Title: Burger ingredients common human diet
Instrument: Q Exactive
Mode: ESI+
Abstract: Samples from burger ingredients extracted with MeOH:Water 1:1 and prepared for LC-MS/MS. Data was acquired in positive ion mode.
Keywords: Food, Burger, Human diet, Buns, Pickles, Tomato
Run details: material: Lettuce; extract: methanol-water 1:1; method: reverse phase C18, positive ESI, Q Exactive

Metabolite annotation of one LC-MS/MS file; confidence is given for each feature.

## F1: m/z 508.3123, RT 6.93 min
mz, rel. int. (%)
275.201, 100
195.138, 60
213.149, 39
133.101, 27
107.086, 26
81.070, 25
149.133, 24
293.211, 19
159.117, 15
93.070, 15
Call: Likely formula C24H42O10 ([M+NH4]+, ion C24H46NO10+).
Annotated peaks: 275.201 C18H27O2+; 213.149 C12H21O3+; 195.138 C12H19O2+; 159.117 C12H15+; 149.133 C11H17+; 133.101 C10H13+; 107.086 C8H11+; 93.070 C7H9+; 81.070 C6H9+

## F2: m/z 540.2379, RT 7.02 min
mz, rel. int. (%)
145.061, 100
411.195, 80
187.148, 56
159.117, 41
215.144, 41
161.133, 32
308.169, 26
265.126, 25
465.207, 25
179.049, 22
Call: C25H37N3O8S, [M+H]+: Inunolide-Glutathione or an isomer (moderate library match). C(NC(=O)C(CSCC1C(=O)OC2CC(C)=CCCC(C)=CCC21)NC(=O)CCC(N)C(=O)O)C(=O)O.
Annotated peaks: 465.207 C23H33N2O6S+ loss of C2H5NO2; 411.195 C20H31N2O5S+; 308.169 C17H26NO2S+; 265.126 C15H21O2S+; 215.144 C15H19O+; 187.148 C14H19+; 161.133 C12H17+; 159.117 C12H15+; 145.061 C5H9N2O3+

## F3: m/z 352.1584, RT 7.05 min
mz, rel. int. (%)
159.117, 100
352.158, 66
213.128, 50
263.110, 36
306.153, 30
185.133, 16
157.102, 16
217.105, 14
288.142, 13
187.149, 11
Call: Dehydrocostuslacton-Cysteine, C18H25NO4S, [M+H]+, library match (level 2). SMILES C=C1CCC2C(CSCC(N)C(=O)O)C(=O)OC2C2C(=C)CCC12 Isomers are not excluded.
Annotated peaks: 352.158 C18H26NO4S+ (precursor); 306.153 C17H24NO2S+ loss of CH2O2; 288.142 C17H22NOS+ loss of CH2O2 + H2O; 263.110 C15H19O2S+ (piece *SCC1C(=O)OC2C1CCC(=C)C1CCC(=C)C12); 217.105 C14H17S+; 213.128 C15H17O+; 187.149 C14H19+; 185.133 C14H17+; 159.117 C12H15+; 157.102 C12H13+

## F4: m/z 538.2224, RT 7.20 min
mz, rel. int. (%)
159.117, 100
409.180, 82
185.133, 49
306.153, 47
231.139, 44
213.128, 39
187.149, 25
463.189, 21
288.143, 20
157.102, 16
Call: C25H35N3O8S, [M+H]+, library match (level 2). SMILES C=C1CCC2C(CSCC(NC(=O)CCC(N)C(=O)O)C(=O)NCC(=O)O)C(=O)OC2C2C(=C)CCC12.
Annotated peaks: 463.189 C23H31N2O6S+ loss of C2H5NO2; 409.180 C20H29N2O5S+; 306.153 C17H24NO2S+; 288.143 C17H22NOS+; 231.139 C15H19O2+ (piece *CC1C(=O)OC2C1CCC(=C)C1CCC(=C)C12); 213.128 C15H17O+; 187.149 C14H19+; 185.133 C14H17+; 159.117 C12H15+; 157.102 C12H13+

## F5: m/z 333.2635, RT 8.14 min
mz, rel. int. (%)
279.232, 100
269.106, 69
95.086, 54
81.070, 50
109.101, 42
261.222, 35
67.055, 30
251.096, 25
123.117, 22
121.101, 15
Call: Likely formula C18H36O5 ([M+H]+, ion C18H37O5+). Class: Fatty Acyls.
Ranked candidates for C18H36O5 [M+H]+: 0.05 CCCCCC(O)C(O)CC(O)CCCCCCCCC(=O)O (in silico); 0.04 9,10,13-trihydroxystearic acid, CCCCCC(O)CCC(O)C(O)CCCCCCCC(=O)O; 0.03 9,12,13-trihydroxyoctadecanoic acid, CCCCCC(O)C(O)CCC(O)CCCCCCCC(=O)O (in silico); 0.88 other
Annotated peaks: 279.232 C18H31O2+ loss of 3 H2O; 261.222 C18H29O+ loss of H8O4; 123.117 C9H15+; 121.101 C9H13+; 109.101 C8H13+; 95.086 C7H11+; 81.070 C6H9+; 67.055 C5H7+

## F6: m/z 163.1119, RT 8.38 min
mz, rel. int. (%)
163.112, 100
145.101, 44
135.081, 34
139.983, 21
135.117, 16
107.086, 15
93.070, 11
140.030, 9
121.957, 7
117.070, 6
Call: The ion is C11H15O+.
Annotated peaks: 163.112 C11H15O+ (precursor); 145.101 C11H13+ loss of H2O; 135.117 C10H15+ loss of CO; 135.081 C9H11O+ loss of C2H4; 117.070 C9H9+ loss of C2H6O; 107.086 C8H11+ loss of C3H4O; 93.070 C7H9+ loss of C4H6O

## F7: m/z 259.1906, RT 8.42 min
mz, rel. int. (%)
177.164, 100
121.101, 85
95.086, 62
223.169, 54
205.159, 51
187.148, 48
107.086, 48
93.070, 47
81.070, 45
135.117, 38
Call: Likely formula C14H26O4 ([M+H]+, ion C14H27O4+).
Annotated peaks: 223.169 C14H23O2+ loss of 2 H2O; 205.159 C14H21O+ loss of 3 H2O; 187.148 C14H19+ loss of H8O4; 177.164 C13H21+ loss of CH6O4; 135.117 C10H15+; 121.101 C9H13+; 107.086 C8H11+; 95.086 C7H11+; 93.070 C7H9+; 81.070 C6H9+

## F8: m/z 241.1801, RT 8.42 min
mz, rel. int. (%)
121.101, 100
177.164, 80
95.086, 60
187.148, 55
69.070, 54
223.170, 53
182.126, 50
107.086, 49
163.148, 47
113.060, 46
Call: Level 3: related to the [M+H]+ ion of 2-(7-hydroxy-6-methyloctyl)-2H-furan-5-one, CC(O)C(C)CCCCCC1C=CC(=O)O1, with +CH2 (+14.0157 Da). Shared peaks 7, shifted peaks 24. That gives C14H24O3 ([M+H]+). The formula is firmer than the structure.
Annotated peaks: 223.170 C14H23O2+ loss of H2O; 187.148 C14H19+ loss of 3 H2O; 177.164 C13H21+ loss of CH2O2 + H2O; 163.148 C12H19+ loss of C2H6O3; 121.101 C9H13+; 107.086 C8H11+; 95.086 C7H11+; 69.070 C5H9+
